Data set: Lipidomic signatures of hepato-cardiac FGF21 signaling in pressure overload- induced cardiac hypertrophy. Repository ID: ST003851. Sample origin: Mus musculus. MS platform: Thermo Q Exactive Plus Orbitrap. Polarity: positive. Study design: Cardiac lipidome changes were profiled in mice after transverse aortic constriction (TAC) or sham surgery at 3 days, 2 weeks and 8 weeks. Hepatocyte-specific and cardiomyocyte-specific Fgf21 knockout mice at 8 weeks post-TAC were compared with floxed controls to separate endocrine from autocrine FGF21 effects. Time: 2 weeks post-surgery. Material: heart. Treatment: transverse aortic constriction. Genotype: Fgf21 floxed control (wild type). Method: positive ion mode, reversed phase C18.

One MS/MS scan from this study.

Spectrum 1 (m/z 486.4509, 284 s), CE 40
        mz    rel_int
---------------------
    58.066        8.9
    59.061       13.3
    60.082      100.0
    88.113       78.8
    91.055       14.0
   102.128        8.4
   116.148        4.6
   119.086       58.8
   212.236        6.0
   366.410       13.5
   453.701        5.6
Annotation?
Formula only (level 4): ion C29H60NO4+; adduct uncertain.
Fragment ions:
  58.066 = C3H8N+
  60.082 = C3H10N+
  88.113 = C5H14N+
  91.055 = C7H7+
  102.128 = C6H16N+
  119.086 = C9H11+
  366.410 = C25H52N+
